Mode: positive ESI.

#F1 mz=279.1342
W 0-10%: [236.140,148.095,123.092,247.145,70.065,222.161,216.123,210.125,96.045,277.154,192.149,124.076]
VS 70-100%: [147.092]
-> Likely formula C14H18N2O4 ([M+H]+, ion C14H19N2O4+). Likely class: Nucleoside and nucleotide analogues. tR 2.8 min.
Peak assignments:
  m/z 123.092 C7H11N2+
  m/z 147.092 C9H11N2+
Candidates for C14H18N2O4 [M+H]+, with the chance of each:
  alpha-ribazole, Cc1cc2ncn(C3OC(CO)C(O)C3O)c2cc1C (0.61)
  something else (0.39)

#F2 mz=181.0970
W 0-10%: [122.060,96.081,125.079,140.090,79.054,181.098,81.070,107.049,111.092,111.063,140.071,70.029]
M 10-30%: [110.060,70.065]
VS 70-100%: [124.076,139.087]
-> Composition C9H13N2O2+; not identified further. tR 2.8 min.
Peak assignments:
  m/z 70.065 C4H8N+
  m/z 96.081 C6H10N+ (loss of C3H3NO2)
  m/z 110.060 C6H8NO+ (loss of C3H5NO)
  m/z 122.060 C7H8NO+ (loss of C2H5NO)
  m/z 124.076 C7H10NO+ (loss of C2H3NO)
  m/z 139.087 C7H11N2O+ (loss of C2H2O)
  m/z 181.098 C9H13N2O2+ (precursor)

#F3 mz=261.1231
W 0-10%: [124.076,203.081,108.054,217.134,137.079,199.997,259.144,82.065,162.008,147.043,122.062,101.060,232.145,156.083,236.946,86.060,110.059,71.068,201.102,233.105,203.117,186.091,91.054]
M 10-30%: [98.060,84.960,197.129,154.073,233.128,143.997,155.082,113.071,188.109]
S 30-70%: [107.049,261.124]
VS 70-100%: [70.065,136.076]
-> C14H16N2O3, [M+H]+: cyclo(tyrosyl-prolyl) or an isomer (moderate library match). O=C1C(Cc2ccc(O)cc2)N=C(O)C2CCCN12. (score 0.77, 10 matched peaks). tR 3.0 min.
Peak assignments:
  m/z 70.065 C4H8N+
  m/z 98.060 C5H8NO+
  m/z 107.049 C7H7O+
  m/z 113.071 C5H9N2O+
  m/z 136.076 C8H10NO+
  m/z 154.073 C7H10N2O2+•
  m/z 155.082 C7H11N2O2+
  m/z 233.128 C13H17N2O2+ (loss of CO)
  m/z 261.124 C14H17N2O3+ (precursor)

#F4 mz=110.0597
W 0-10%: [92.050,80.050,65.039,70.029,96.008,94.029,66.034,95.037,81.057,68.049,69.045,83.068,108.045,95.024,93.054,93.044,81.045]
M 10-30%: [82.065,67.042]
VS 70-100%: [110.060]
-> Likely formula C6H7NO ([M+H]+, ion C6H8NO+). Likely class: Pyridines and derivatives. tR 3.7 min.
Peak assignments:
  m/z 65.039 C5H5+ (loss of CH3NO)
  m/z 66.034 C4H4N+ (loss of C2H4O)
  m/z 68.049 C4H6N+ (loss of C2H2O)
  m/z 70.029 C3H4NO+ (loss of C3H4)
  m/z 80.050 C5H6N+ (loss of CH2O)
  m/z 82.065 C5H8N+ (loss of CO)
  m/z 92.050 C6H6N+ (loss of H2O)
  m/z 94.029 C5H4NO+ (loss of CH4)
  m/z 110.060 C6H8NO+ (precursor)
Candidates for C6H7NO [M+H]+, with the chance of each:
  3-Hydroxy-2-methylpyridine, Cc1ncccc1O (0.15)
  6-Methyl-3-hydroxypyridine, Cc1ccc(O)cn1 (0.04)
  something else (0.81)

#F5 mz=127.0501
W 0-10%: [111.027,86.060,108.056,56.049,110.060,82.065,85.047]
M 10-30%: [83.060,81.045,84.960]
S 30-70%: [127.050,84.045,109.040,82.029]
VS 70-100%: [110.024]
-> Likely formula C5H6N2O2 ([M+H]+, ion C5H7N2O2+). tR 3.8 min.
Peak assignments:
  m/z 81.045 C4H5N2+ (loss of CH2O2)
  m/z 82.029 C4H4NO+ (loss of CH3NO)
  m/z 83.060 C4H7N2+ (loss of CO2)
  m/z 84.045 C4H6NO+ (loss of HNCO)
  m/z 109.040 C5H5N2O+ (loss of H2O)
  m/z 110.024 C5H4NO2+ (loss of NH3)
  m/z 127.050 C5H7N2O2+ (precursor)
Candidates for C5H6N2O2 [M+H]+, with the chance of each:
  Thymine, Cc1cnc(O)nc1O (0.34)
  6-hydroxy-5-methyl-1H-pyrazin-2-one, Cc1ncc(=O)[nH]c1O (0.04)
  something else (0.62)

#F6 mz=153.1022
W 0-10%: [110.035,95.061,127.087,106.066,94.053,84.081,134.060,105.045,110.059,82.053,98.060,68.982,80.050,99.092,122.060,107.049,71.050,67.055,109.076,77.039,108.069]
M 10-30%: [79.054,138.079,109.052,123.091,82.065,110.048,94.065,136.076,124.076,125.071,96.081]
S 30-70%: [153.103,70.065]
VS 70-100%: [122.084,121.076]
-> Composition C8H13N2O+; not identified further. tR 3.8 min.
Peak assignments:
  m/z 70.065 C4H8N+ (loss of C4H5NO)
  m/z 79.054 C6H7+ (loss of C2H6N2O)
  m/z 80.050 C5H6N+ (loss of C3H7NO)
  m/z 82.065 C5H8N+ (loss of C3H5NO)
  m/z 84.081 C5H10N+ (loss of C3H3NO)
  m/z 94.065 C6H8N+ (loss of C2H5NO)
  m/z 95.061 C5H7N2+ (loss of C3H6O)
  m/z 96.081 C6H10N+ (loss of C2H3NO)
  m/z 98.060 C5H8NO+ (loss of C3H5N)
  m/z 99.092 C5H11N2+ (loss of C3H2O)
  m/z 105.045 C6H5N2+ (loss of C2H8O)
  m/z 106.066 C7H8N+ (loss of CH5NO)
  m/z 109.052 C6H7NO+•
  m/z 110.048 C5H6N2O+•
  m/z 121.076 C7H9N2+ (loss of CH4O)
  m/z 122.084 C7H10N2+•
  m/z 124.076 C7H10NO+ (loss of CH3N)
  m/z 125.071 C6H9N2O+ (loss of C2H4)
  m/z 127.087 C6H11N2O+ (loss of C2H2)
  m/z 136.076 C8H10NO+ (loss of NH3)
  m/z 138.079 C7H10N2O+•
  m/z 153.103 C8H13N2O+ (precursor)

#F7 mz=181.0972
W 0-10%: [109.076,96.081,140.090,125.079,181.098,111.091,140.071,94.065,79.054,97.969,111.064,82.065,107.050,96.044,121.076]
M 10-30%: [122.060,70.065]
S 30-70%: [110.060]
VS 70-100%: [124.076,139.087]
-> Composition C9H13N2O2+; not identified further. tR 3.9 min.
Peak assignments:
  m/z 70.065 C4H8N+
  m/z 96.081 C6H10N+ (loss of C3H3NO2)
  m/z 109.076 C6H9N2+ (loss of C3H4O2)
  m/z 110.060 C6H8NO+ (loss of C3H5NO)
  m/z 122.060 C7H8NO+ (loss of C2H5NO)
  m/z 124.076 C7H10NO+ (loss of C2H3NO)
  m/z 139.087 C7H11N2O+ (loss of C2H2O)
  m/z 181.098 C9H13N2O2+ (precursor)

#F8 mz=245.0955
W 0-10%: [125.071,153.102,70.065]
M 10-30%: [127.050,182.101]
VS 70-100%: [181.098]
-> Likely formula C10H16N2O3S ([M+H]+, ion C10H17N2O3S+). Likely class: Carboxylic acids and derivatives. tR 4.2 min.
Peak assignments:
  m/z 125.071 C6H9N2O+
  m/z 127.050 C5H7N2O2+
  m/z 181.098 C9H13N2O2+ (loss of CH4OS)
Candidates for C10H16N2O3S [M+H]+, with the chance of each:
  Cyclo(L-Pro-OMet), C[S+]([O-])CCC1NC(=O)C2CCCN2C1=O (0.46)
  something else (0.54)

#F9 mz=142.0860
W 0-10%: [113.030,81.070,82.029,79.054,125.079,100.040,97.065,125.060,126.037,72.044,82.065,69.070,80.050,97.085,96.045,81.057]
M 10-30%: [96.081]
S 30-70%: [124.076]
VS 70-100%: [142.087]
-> Likely formula C7H11NO2 ([M+H]+, ion C7H12NO2+). tR 4.3 min.
Peak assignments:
  m/z 69.070 C5H9+ (loss of C2H3NO2)
  m/z 72.044 C3H6NO+ (loss of C4H6O)
  m/z 79.054 C6H7+ (loss of CH5NO2)
  m/z 80.050 C5H6N+ (loss of C2H6O2)
  m/z 81.070 C6H9+ (loss of CH3NO2)
  m/z 82.029 C4H4NO+ (loss of C3H8O)
  m/z 82.065 C5H8N+ (loss of C2H4O2)
  m/z 96.081 C6H10N+ (loss of CH2O2)
  m/z 97.065 C6H9O+ (loss of CH3NO)
  m/z 100.040 C4H6NO2+ (loss of C3H6)
  m/z 124.076 C7H10NO+ (loss of H2O)
  m/z 125.060 C7H9O2+ (loss of NH3)
  m/z 142.087 C7H12NO2+ (precursor)

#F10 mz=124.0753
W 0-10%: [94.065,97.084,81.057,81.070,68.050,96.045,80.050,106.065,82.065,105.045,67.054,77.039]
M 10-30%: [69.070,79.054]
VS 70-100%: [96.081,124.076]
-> Composition C7H10NO+; not identified further. Co-elutes with F9, which gives this ion as a fragment: possibly formed in the source. tR 4.3 min.
Peak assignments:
  m/z 68.050 C4H6N+ (loss of C3H4O)
  m/z 69.070 C5H9+ (loss of C2HNO)
  m/z 79.054 C6H7+ (loss of CH3NO)
  m/z 80.050 C5H6N+ (loss of C2H4O)
  m/z 81.070 C6H9+ (loss of HNCO)
  m/z 94.065 C6H8N+ (loss of CH2O)
  m/z 96.045 C5H6NO+ (loss of C2H4)
  m/z 96.081 C6H10N+ (loss of CO)
  m/z 124.076 C7H10NO+ (precursor)

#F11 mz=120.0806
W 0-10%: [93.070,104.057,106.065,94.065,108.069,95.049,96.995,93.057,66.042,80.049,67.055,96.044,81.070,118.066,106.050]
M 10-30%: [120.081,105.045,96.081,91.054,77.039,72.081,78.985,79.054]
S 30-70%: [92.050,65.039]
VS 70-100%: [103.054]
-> Composition C8H10N+; not identified further. Possibly formed in the source. tR 4.4 min.
Peak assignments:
  m/z 65.039 C5H5+ (loss of C3H5N)
  m/z 77.039 C6H5+ (loss of C2H5N)
  m/z 79.054 C6H7+ (loss of C2H3N)
  m/z 91.054 C7H7+ (loss of CH3N)
  m/z 92.050 C6H6N+ (loss of C2H4)
  m/z 93.070 C7H9+ (loss of HCN)
  m/z 94.065 C6H8N+ (loss of C2H2)
  m/z 103.054 C8H7+ (loss of NH3)
  m/z 106.065 C7H8N+ (loss of CH2)
  m/z 120.081 C8H10N+ (precursor)

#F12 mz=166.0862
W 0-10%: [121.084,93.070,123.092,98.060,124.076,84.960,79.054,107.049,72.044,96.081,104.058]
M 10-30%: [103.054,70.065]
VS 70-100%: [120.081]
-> [M+H]+ of C9H11NO2. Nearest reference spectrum Phenylalanine, NC(Cc1ccccc1)C(=O)O; the fit is partial, so an isomer is as likely. Class: Organic acids and derivatives / Carboxylic acids and derivatives. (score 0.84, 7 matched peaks). tR 4.4 min.
Peak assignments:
  m/z 79.054 C6H7+ (loss of C3H5NO2)
  m/z 93.070 C7H9+ (loss of C2H3NO2)
  m/z 103.054 C8H7+ (loss of CH5NO2)
  m/z 107.049 C7H7O+ (loss of C2H5NO)
  m/z 120.081 C8H10N+ (loss of CH2O2)

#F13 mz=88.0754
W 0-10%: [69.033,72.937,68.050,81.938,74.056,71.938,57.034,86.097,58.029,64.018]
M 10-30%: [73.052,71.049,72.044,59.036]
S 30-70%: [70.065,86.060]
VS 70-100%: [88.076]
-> Likely formula C4H9NO ([M+H]+, ion C4H10NO+). tR 4.4 min.
Peak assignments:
  m/z 70.065 C4H8N+ (loss of H2O)
  m/z 71.049 C4H7O+ (loss of NH3)
  m/z 72.044 C3H6NO+ (loss of CH4)
  m/z 88.076 C4H10NO+ (precursor)
Candidates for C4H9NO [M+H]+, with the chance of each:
  Isobutyramide, CC(C)C(N)=O (0.17)
  Butyramide, CCCC(N)=O (0.12)
  Dimethylacetamide, CC(=O)N(C)C (0.04)
  something else (0.67)

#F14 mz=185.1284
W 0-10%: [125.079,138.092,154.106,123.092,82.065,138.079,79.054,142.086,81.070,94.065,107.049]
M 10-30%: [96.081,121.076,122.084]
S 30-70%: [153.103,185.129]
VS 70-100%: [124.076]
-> Likely formula C9H16N2O2 ([M+H]+, ion C9H17N2O2+). tR 4.5 min.
Peak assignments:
  m/z 82.065 C5H8N+
  m/z 96.081 C6H10N+ (loss of C3H7NO2)
  m/z 121.076 C7H9N2+ (loss of C2H8O2)
  m/z 122.084 C7H10N2+•
  m/z 123.092 C7H11N2+ (loss of C2H6O2)
  m/z 124.076 C7H10NO+ (loss of C2H7NO)
  m/z 138.092 C8H12NO+ (loss of CH5NO)
  m/z 153.103 C8H13N2O+ (loss of CH4O)
  m/z 185.129 C9H17N2O2+ (precursor)

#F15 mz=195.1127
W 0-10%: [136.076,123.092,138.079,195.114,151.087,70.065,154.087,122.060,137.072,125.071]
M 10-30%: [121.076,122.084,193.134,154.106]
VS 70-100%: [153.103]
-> Composition C10H15N2O2+; not identified further. tR 4.6 min.
Peak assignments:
  m/z 70.065 C4H8N+
  m/z 121.076 C7H9N2+ (loss of C3H6O2)
  m/z 122.084 C7H10N2+•
  m/z 123.092 C7H11N2+ (loss of C3H4O2)
  m/z 136.076 C8H10NO+ (loss of C2H5NO)
  m/z 151.087 C8H11N2O+ (loss of C2H4O)
  m/z 153.103 C8H13N2O+ (loss of C2H2O)
  m/z 154.087 C8H12NO2+ (loss of C2H3N)
  m/z 195.114 C10H15N2O2+ (precursor)

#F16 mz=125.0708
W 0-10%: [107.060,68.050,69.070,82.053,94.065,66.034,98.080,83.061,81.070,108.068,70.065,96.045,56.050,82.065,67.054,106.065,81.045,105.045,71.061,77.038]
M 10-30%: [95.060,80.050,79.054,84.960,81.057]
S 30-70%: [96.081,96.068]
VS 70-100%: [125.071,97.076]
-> Likely formula C6H8N2O ([M+H]+, ion C6H9N2O+). tR 4.6 min.
Peak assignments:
  m/z 66.034 C4H4N+ (loss of C2H5NO)
  m/z 68.050 C4H6N+ (loss of C2H3NO)
  m/z 69.070 C5H9+ (loss of CN2O)
  m/z 70.065 C4H8N+ (loss of C2HNO)
  m/z 80.050 C5H6N+ (loss of CH3NO)
  m/z 83.061 C4H7N2+ (loss of C2H2O)
  m/z 95.060 C5H7N2+ (loss of CH2O)
  m/z 96.045 C5H6NO+ (loss of CH3N)
  m/z 97.076 C5H9N2+ (loss of CO)
  m/z 107.060 C6H7N2+ (loss of H2O)
  m/z 125.071 C6H9N2O+ (precursor)
Candidates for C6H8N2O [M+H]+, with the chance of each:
  Cn1cnc(CC=O)c1 (0.20)
  something else (0.80)

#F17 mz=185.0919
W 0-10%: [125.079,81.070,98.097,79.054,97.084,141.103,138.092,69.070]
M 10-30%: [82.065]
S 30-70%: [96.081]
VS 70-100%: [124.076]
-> Composition C8H13N2O3+; not identified further. tR 4.7 min.
Peak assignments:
  m/z 79.054 C6H7+
  m/z 81.070 C6H9+
  m/z 82.065 C5H8N+
  m/z 96.081 C6H10N+ (loss of C2H3NO3)
  m/z 98.097 C6H12N+ (loss of C2HNO3)
  m/z 124.076 C7H10NO+ (loss of CH3NO2)

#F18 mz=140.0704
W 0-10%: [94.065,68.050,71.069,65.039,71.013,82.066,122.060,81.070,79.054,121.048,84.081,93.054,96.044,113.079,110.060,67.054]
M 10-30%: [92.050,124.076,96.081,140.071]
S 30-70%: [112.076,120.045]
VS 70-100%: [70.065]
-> Likely formula C7H9NO2 ([M+H]+, ion C7H10NO2+). tR 4.7 min.
Peak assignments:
  m/z 65.039 C5H5+ (loss of C2H5NO2)
  m/z 68.050 C4H6N+ (loss of C3H4O2)
  m/z 70.065 C4H8N+ (loss of C3H2O2)
  m/z 71.013 C3H3O2+ (loss of C4H7N)
  m/z 92.050 C6H6N+ (loss of CH4O2)
  m/z 94.065 C6H8N+ (loss of CH2O2)
  m/z 96.081 C6H10N+ (loss of CO2)
  m/z 112.076 C6H10NO+ (loss of CO)
  m/z 140.071 C7H10NO2+ (precursor)

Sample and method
Species: Streptomyces
Instrument: maXis
Preparation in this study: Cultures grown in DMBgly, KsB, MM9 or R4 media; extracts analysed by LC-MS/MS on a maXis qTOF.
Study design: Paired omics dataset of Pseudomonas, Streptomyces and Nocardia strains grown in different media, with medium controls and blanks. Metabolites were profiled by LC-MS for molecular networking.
Medium: R4
Strain: SW4
Data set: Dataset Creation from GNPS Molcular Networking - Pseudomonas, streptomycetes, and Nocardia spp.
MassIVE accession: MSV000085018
